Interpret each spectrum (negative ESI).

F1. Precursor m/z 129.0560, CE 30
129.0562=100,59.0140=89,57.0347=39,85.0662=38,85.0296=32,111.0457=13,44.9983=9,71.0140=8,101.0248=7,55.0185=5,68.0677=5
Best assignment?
Composition C6H9O3-; not identified further. Elutes at 3.9 min.
Peak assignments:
  129.0562 = C6H9O3- precursor
  111.0457 = C6H7O2- loss of H2O
  101.0248 = C4H5O3- loss of C2H4
  85.0662 = C5H9O- loss of CO2
  85.0296 = C4H5O2- loss of C2H4O
  71.0140 = C3H3O2- loss of C3H6O
  59.0140 = C2H3O2- loss of C4H6O
  57.0347 = C3H5O- loss of C3H4O2
  55.0185 = C3H3O- loss of C3H6O2
  44.9983 = CHO2- loss of C5H8O

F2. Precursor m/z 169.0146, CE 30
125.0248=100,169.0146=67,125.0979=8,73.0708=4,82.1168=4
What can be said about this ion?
Likely formula C7H6O5 ([M-H]-, ion C7H5O5-). Elutes at 3.9 min.
Structure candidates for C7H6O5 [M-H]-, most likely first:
  Phloroglucinol carboxylic acid, O=C(O)c1c(O)cc(O)cc1O 15%
  Gallic acid, O=C(O)c1cc(O)c(O)c(O)c1 15%
  5-hydroxy-2-methyl-4-oxopyran-3-carboxylic acid, Cc1occ(O)c(=O)c1C(=O)O 4%
  2-methyl-4,6-dioxopyran-3-carboxylic acid, CC1=C(C(=O)O)C(=O)CC(=O)O1 4%
  4-methyl-2,6-dioxo-3H-pyran-5-carboxylic acid, CC1=C(C(=O)O)C(=O)OC(=O)C1 3%
  none of these 59%
Peak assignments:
  169.0146 = C7H5O5- precursor
  125.0248 = C6H5O3- loss of CO2

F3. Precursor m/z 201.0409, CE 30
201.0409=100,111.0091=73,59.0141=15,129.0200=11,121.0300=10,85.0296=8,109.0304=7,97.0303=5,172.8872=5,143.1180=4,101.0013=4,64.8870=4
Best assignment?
Composition C8H9O6-; not identified further. Elutes at 3.9 min.
Peak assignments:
  201.0409 = C8H9O6- precursor
  129.0200 = C5H5O4- loss of C3H4O2
  121.0300 = C7H5O2- loss of CH4O4
  111.0091 = C5H3O3- loss of C3H6O3
  109.0304 = C6H5O2- loss of C2H4O4
  97.0303 = C5H5O2- loss of C3H4O4
  85.0296 = C4H5O2- loss of C4H4O4
  59.0141 = C2H3O2- loss of C6H6O4

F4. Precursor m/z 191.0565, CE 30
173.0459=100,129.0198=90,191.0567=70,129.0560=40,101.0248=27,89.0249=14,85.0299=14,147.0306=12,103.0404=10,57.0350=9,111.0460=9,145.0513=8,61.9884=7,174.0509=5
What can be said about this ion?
Composition C7H11O6-; not identified further. Elutes at 3.9 min.
Peak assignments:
  191.0567 = C7H11O6- precursor
  173.0459 = C7H9O5- loss of H2O
  147.0306 = C5H7O5- loss of C2H4O
  145.0513 = C6H9O4- loss of CH2O2
  129.0560 = C6H9O3- loss of CH2O3
  129.0198 = C5H5O4- loss of C2H6O2
  111.0460 = C6H7O2- loss of CH4O4
  103.0404 = C4H7O3- loss of C3H4O3
  101.0248 = C4H5O3- loss of C3H6O3
  89.0249 = C3H5O3- loss of C4H6O3
  85.0299 = C4H5O2- loss of C3H6O4
  57.0350 = C3H5O- loss of C4H6O5

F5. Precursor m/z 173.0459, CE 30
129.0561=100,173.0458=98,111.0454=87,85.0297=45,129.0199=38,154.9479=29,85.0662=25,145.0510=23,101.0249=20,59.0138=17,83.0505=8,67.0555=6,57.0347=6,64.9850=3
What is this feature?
Composition C7H9O5-; not identified further. Elutes at 3.9 min.
Peak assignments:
  173.0458 = C7H9O5- precursor
  145.0510 = C6H9O4- loss of CO
  129.0561 = C6H9O3- loss of CO2
  129.0199 = C5H5O4- loss of C2H4O
  111.0454 = C6H7O2- loss of CH2O3
  101.0249 = C4H5O3- loss of C3H4O2
  85.0662 = C5H9O- loss of C2O4
  85.0297 = C4H5O2- loss of C3H4O3
  83.0505 = C5H7O- loss of C2H2O4
  67.0555 = C5H7- loss of C2H2O5
  59.0138 = C2H3O2- loss of C5H6O3
  57.0347 = C3H5O- loss of C4H4O4

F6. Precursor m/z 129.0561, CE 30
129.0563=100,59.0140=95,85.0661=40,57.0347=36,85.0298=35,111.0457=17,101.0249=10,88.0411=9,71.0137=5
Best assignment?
Composition C6H9O3-; not identified further. Elutes at 3.9 min.
Peak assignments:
  129.0563 = C6H9O3- precursor
  111.0457 = C6H7O2- loss of H2O
  101.0249 = C4H5O3- loss of C2H4
  85.0661 = C5H9O- loss of CO2
  85.0298 = C4H5O2- loss of C2H4O
  71.0137 = C3H3O2- loss of C3H6O
  59.0140 = C2H3O2- loss of C4H6O
  57.0347 = C3H5O- loss of C3H4O2

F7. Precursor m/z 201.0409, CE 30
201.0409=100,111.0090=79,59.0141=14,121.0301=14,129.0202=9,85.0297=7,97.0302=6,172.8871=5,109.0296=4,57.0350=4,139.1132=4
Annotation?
Composition C8H9O6-; not identified further. Elutes at 4.0 min.
Peak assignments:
  201.0409 = C8H9O6- precursor
  129.0202 = C5H5O4- loss of C3H4O2
  121.0301 = C7H5O2- loss of CH4O4
  111.0090 = C5H3O3- loss of C3H6O3
  109.0296 = C6H5O2- loss of C2H4O4
  97.0302 = C5H5O2- loss of C3H4O4
  85.0297 = C4H5O2- loss of C4H4O4
  59.0141 = C2H3O2- loss of C6H6O4
  57.0350 = C3H5O- loss of C5H4O5

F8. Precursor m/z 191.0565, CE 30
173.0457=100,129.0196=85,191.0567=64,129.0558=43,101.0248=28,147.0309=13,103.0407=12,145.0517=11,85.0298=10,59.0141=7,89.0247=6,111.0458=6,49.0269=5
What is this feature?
Composition C7H11O6-; not identified further. Elutes at 4.0 min.
Peak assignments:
  191.0567 = C7H11O6- precursor
  173.0457 = C7H9O5- loss of H2O
  147.0309 = C5H7O5- loss of C2H4O
  145.0517 = C6H9O4- loss of CH2O2
  129.0558 = C6H9O3- loss of CH2O3
  129.0196 = C5H5O4- loss of C2H6O2
  111.0458 = C6H7O2- loss of CH4O4
  103.0407 = C4H7O3- loss of C3H4O3
  101.0248 = C4H5O3- loss of C3H6O3
  89.0247 = C3H5O3- loss of C4H6O3
  85.0298 = C4H5O2- loss of C3H6O4
  59.0141 = C2H3O2- loss of C5H8O4

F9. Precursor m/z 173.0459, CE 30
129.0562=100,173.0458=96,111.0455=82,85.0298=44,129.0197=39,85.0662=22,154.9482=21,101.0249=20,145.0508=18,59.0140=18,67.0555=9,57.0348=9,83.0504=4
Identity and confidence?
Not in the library, but it fragments like 3-Hydroxyglutaric acid (O=C(O)CC(O)CC(=O)O) offset by +26.0157 = +C2H2. That gives C7H10O5 ([M-H]-). The link is tentative. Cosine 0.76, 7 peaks. Co-elutes with F8, which gives this ion as a fragment: possibly formed in the source. Elutes at 4.0 min.
Peak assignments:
  173.0458 = C7H9O5- precursor
  129.0562 = C6H9O3- loss of CO2
  129.0197 = C5H5O4- loss of C2H4O
  111.0455 = C6H7O2- loss of CH2O3
  101.0249 = C4H5O3- loss of C3H4O2
  85.0298 = C4H5O2- loss of C3H4O3
  83.0504 = C5H7O- loss of C2H2O4
  67.0555 = C5H7- loss of C2H2O5
  59.0140 = C2H3O2- loss of C5H6O3
  57.0348 = C3H5O- loss of C4H4O4

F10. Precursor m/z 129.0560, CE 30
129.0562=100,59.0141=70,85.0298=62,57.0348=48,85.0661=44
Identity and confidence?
Composition C6H9O3-; not identified further. Elutes at 4.0 min.
Peak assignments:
  129.0562 = C6H9O3- precursor
  85.0661 = C5H9O- loss of CO2
  85.0298 = C4H5O2- loss of C2H4O
  59.0141 = C2H3O2- loss of C4H6O
  57.0348 = C3H5O- loss of C3H4O2

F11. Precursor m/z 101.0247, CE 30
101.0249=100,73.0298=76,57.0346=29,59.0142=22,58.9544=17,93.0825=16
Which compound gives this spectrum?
Composition C4H5O3-; not identified further. Elutes at 4.0 min.
Peak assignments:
  101.0249 = C4H5O3- precursor
  73.0298 = C3H5O2- loss of CO
  59.0142 = C2H3O2- loss of C2H2O
  57.0346 = C3H5O- loss of CO2

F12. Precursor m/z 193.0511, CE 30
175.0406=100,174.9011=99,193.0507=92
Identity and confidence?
Composition C10H9O4-; not identified further. Elutes at 4.0 min.
Structure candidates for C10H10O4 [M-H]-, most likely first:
  O=C1c2c(O)cccc2C(O)CC1O 6%
  Botrytone, O=C1CCC(O)c2c(O)ccc(O)c21 4%
  none of these 90%
Peak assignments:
  193.0507 = C10H9O4- precursor
  175.0406 = C10H7O3- loss of H2O

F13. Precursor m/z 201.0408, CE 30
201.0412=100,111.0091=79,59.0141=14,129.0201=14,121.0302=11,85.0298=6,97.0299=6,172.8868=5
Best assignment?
Composition C8H9O6-; not identified further. Elutes at 4.0 min.
Peak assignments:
  201.0412 = C8H9O6- precursor
  129.0201 = C5H5O4- loss of C3H4O2
  121.0302 = C7H5O2- loss of CH4O4
  111.0091 = C5H3O3- loss of C3H6O3
  97.0299 = C5H5O2- loss of C3H4O4
  85.0298 = C4H5O2- loss of C4H4O4
  59.0141 = C2H3O2- loss of C6H6O4

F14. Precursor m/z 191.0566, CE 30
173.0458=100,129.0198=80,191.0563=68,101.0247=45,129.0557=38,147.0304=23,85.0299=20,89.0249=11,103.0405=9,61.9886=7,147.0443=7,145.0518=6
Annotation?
Composition C7H11O6-; not identified further. Elutes at 4.0 min.
Peak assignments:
  191.0563 = C7H11O6- precursor
  173.0458 = C7H9O5- loss of H2O
  147.0304 = C5H7O5- loss of C2H4O
  145.0518 = C6H9O4- loss of CH2O2
  129.0557 = C6H9O3- loss of CH2O3
  129.0198 = C5H5O4- loss of C2H6O2
  103.0405 = C4H7O3- loss of C3H4O3
  101.0247 = C4H5O3- loss of C3H6O3
  89.0249 = C3H5O3- loss of C4H6O3
  85.0299 = C4H5O2- loss of C3H6O4

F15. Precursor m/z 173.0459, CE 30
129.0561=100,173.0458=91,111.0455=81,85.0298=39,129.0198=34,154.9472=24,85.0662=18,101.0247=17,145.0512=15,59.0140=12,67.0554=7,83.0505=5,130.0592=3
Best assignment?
Composition C7H9O5-; not identified further. Elutes at 4.1 min.
Peak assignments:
  173.0458 = C7H9O5- precursor
  145.0512 = C6H9O4- loss of CO
  129.0561 = C6H9O3- loss of CO2
  129.0198 = C5H5O4- loss of C2H4O
  111.0455 = C6H7O2- loss of CH2O3
  101.0247 = C4H5O3- loss of C3H4O2
  85.0662 = C5H9O- loss of C2O4
  85.0298 = C4H5O2- loss of C3H4O3
  83.0505 = C5H7O- loss of C2H2O4
  67.0554 = C5H7- loss of C2H2O5
  59.0140 = C2H3O2- loss of C5H6O3

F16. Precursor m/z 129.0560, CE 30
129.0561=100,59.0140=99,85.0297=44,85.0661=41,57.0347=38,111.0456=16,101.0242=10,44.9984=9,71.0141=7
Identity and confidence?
Composition C6H9O3-; not identified further. Elutes at 4.1 min.
Peak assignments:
  129.0561 = C6H9O3- precursor
  111.0456 = C6H7O2- loss of H2O
  101.0242 = C4H5O3- loss of C2H4
  85.0661 = C5H9O- loss of CO2
  85.0297 = C4H5O2- loss of C2H4O
  71.0141 = C3H3O2- loss of C3H6O
  59.0140 = C2H3O2- loss of C4H6O
  57.0347 = C3H5O- loss of C3H4O2
  44.9984 = CHO2- loss of C5H8O

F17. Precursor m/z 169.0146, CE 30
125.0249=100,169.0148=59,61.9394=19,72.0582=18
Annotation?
Likely formula C7H6O5 ([M-H]-, ion C7H5O5-). Elutes at 4.1 min.
Structure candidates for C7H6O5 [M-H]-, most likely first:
  Phloroglucinol carboxylic acid, O=C(O)c1c(O)cc(O)cc1O 30%
  Gallic acid, O=C(O)c1cc(O)c(O)c(O)c1 9%
  none of these 61%
Peak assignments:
  169.0148 = C7H5O5- precursor
  125.0249 = C6H5O3- loss of CO2

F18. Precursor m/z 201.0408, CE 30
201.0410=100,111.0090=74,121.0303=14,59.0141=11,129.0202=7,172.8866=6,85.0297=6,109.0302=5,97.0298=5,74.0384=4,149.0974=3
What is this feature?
Composition C8H9O6-; not identified further. Elutes at 4.1 min.
Peak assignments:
  201.0410 = C8H9O6- precursor
  129.0202 = C5H5O4- loss of C3H4O2
  121.0303 = C7H5O2- loss of CH4O4
  111.0090 = C5H3O3- loss of C3H6O3
  109.0302 = C6H5O2- loss of C2H4O4
  97.0298 = C5H5O2- loss of C3H4O4
  85.0297 = C4H5O2- loss of C4H4O4
  59.0141 = C2H3O2- loss of C6H6O4

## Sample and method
Species: Thermus thermophilus
Acquired on: Thermo Orbitrap Exploris 120
Study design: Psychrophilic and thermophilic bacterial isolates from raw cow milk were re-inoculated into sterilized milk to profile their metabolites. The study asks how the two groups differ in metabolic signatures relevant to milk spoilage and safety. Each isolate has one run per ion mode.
Group: thermophile
Material: sterilized milk culture
Treatment: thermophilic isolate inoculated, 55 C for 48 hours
Method: negative ion mode
Strain: isolate AR1
Study: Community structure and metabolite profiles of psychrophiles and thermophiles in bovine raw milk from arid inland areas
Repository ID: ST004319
